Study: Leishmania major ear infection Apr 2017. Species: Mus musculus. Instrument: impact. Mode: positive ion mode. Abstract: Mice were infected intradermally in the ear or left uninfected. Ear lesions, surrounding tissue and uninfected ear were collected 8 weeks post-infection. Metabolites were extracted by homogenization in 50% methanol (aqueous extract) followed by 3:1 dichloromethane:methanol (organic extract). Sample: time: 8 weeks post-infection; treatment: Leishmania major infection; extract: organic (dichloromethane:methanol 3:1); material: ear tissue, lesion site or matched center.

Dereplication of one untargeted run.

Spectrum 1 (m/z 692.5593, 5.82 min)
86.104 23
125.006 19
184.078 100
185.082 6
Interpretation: [M+H]+ of PC O-30:0, C38H78NO7P.

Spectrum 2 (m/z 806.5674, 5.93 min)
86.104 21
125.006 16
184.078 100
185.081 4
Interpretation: Likely formula C46H80NO8P ([M+H]+, ion C46H81NO8P+).

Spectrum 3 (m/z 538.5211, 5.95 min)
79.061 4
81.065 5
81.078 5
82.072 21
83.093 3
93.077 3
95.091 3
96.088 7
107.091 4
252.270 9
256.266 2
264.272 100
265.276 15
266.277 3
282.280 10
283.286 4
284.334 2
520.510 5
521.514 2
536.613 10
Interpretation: Peaks explained: 282.280 C18H36NO+, 264.272 C18H34N+, 252.270 C17H34N+. Cer 18:1;O2/16:0, C34H67NO3, [M+H]+; ceramide by its class-specific fragments.

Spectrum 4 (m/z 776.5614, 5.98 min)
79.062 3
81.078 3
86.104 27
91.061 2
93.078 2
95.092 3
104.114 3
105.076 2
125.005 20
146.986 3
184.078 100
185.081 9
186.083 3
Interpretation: Ion formula probably C45H79NO7P+.

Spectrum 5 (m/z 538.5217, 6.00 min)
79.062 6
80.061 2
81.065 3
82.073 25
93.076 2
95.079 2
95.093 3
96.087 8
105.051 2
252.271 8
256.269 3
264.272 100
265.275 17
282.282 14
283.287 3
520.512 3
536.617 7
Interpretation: Main product ions: 282.282 C18H36NO+, 264.272 C18H34N+, 252.271 C17H34N+. Fragments are those of a ceramide. Mass fits Cer 18:1;O2/16:0, C34H67NO3, as [M+H]+.

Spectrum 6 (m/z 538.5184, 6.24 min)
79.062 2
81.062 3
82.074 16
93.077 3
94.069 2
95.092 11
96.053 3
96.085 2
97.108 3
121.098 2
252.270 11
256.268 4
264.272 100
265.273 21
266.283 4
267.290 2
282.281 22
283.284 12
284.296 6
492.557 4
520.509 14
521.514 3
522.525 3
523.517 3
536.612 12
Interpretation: Peaks explained: 520.509 C34H66NO2+, 282.281 C18H36NO+, 264.272 C18H34N+. Level 3: Cer 18:1;O2/16:0 | C34H67NO3 | [M+H]+.

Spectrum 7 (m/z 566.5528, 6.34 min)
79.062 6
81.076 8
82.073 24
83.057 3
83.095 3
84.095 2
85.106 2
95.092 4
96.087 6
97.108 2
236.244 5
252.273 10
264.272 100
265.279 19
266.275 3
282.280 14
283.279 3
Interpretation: Head-group and chain ions give ceramide: Cer 18:1;O2/18:0, C36H71NO3, [M+H]+.

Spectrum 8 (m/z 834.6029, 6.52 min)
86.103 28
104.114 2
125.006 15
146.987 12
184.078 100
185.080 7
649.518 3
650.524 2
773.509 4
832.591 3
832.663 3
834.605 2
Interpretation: [M+H]+ of PC 40:6, C48H84NO8P.

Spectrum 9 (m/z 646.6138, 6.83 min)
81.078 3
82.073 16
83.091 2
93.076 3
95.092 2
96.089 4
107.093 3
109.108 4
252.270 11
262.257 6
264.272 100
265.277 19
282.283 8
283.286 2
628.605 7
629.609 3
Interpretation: Fragment formulas: 264.272 C18H34N+, 252.270 C17H34N+. [M+H]+ of Cer 18:1;O2/24:2, C42H79NO3 (rule-based lipid annotation).

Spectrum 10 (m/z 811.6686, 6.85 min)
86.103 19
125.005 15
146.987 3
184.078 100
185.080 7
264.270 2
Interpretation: Likely formula C47H91N2O6P ([M+H]+, ion C47H92N2O6P+).

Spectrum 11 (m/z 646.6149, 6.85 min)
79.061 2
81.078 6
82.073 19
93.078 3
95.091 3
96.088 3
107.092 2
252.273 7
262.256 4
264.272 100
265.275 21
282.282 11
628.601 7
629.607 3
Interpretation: Fragments: 628.601 C42H78NO2+, 282.282 C18H36NO+, 264.272 C18H34N+. Cer 18:1;O2/24:2, C42H79NO3, [M+H]+; ceramide by its class-specific fragments. Double-bond positions are not determined.

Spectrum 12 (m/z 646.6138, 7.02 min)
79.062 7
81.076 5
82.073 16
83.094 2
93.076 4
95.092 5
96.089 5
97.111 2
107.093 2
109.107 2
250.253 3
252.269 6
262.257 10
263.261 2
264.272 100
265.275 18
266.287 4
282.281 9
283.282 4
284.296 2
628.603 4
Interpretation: Peaks explained: 282.281 C18H36NO+, 264.272 C18H34N+, 252.269 C17H34N+. Lipid: Cer 18:1;O2/24:2 (C42H79NO3, [M+H]+).

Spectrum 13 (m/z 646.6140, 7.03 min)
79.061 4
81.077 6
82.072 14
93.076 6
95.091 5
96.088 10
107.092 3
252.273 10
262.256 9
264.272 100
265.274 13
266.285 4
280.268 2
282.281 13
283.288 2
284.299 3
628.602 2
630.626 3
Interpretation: Fragments: 282.281 C18H36NO+, 264.272 C18H34N+. Fragments are those of a ceramide. Mass fits Cer 18:1;O2/24:2, C42H79NO3, as [M+H]+.

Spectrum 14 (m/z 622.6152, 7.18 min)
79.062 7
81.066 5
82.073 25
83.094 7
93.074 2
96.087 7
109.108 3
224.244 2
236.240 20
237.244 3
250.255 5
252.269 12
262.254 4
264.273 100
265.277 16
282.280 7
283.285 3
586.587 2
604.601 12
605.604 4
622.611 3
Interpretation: Peaks explained: 252.269 C17H34N+, 236.240 C16H30N+. Cer 18:1;O2/22:0, C40H79NO3, [M+H]+; ceramide by its class-specific fragments.

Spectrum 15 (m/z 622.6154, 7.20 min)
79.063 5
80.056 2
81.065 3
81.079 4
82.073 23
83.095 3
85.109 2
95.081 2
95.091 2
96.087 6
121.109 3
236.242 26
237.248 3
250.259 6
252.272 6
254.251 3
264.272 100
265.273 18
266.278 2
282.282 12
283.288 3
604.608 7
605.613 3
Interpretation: Main product ions: 604.608 C40H78NO2+, 282.282 C18H36NO+, 252.272 C17H34N+. Cer 18:1;O2/22:0, C40H79NO3, [M+H]+; ceramide by its class-specific fragments. Double-bond positions are not determined.

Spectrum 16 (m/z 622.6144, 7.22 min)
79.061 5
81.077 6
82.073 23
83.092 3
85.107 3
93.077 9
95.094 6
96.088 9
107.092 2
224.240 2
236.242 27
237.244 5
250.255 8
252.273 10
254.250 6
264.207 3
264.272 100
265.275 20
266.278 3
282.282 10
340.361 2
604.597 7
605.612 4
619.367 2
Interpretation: Peaks explained: 282.282 C18H36NO+, 254.250 C16H32NO+, 250.255 C17H32N+. Head-group and chain ions give ceramide: Cer 18:1;O2/22:0, C40H79NO3, [M+H]+.

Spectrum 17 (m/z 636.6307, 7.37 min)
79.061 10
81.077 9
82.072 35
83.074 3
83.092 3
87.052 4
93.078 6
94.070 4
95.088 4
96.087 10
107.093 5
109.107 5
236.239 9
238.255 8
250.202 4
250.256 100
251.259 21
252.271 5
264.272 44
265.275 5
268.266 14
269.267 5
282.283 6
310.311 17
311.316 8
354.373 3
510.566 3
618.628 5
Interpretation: Cer 41:1;O2, C41H81NO3, [M+H]+; ceramide by its class-specific fragments. Sum composition; the individual chains are not resolved.

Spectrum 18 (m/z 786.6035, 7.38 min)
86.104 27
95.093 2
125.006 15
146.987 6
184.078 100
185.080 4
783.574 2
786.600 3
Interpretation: Composition C44H85NO8P+; not identified further.

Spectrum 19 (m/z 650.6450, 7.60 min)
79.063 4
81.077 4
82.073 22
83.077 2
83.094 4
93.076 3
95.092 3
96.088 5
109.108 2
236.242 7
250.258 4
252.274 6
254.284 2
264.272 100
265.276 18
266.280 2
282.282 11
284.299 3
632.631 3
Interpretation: Fragments: 282.282 C18H36NO+, 264.272 C18H34N+. [M+H]+ of Cer 18:1;O2/24:0, C42H83NO3 (rule-based lipid annotation).

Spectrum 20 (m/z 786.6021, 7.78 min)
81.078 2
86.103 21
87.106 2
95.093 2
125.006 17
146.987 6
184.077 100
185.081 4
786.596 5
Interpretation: Composition C44H85NO8P+; not identified further. Likely class: Glycerophospholipids.

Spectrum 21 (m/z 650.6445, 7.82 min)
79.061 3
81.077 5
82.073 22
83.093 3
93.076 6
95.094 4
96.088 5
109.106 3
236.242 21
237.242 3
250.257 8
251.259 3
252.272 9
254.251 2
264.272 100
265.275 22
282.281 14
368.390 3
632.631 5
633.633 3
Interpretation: Peaks explained: 282.281 C18H36NO+, 264.272 C18H34N+. [M+H]+ of Cer 18:1;O2/24:0, C42H83NO3 (rule-based lipid annotation). Double-bond positions are not determined.

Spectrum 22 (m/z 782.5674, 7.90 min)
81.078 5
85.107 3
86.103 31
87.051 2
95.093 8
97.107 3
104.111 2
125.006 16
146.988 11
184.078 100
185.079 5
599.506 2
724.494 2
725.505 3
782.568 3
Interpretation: Composition C42H82NNaO8P+; not identified further.
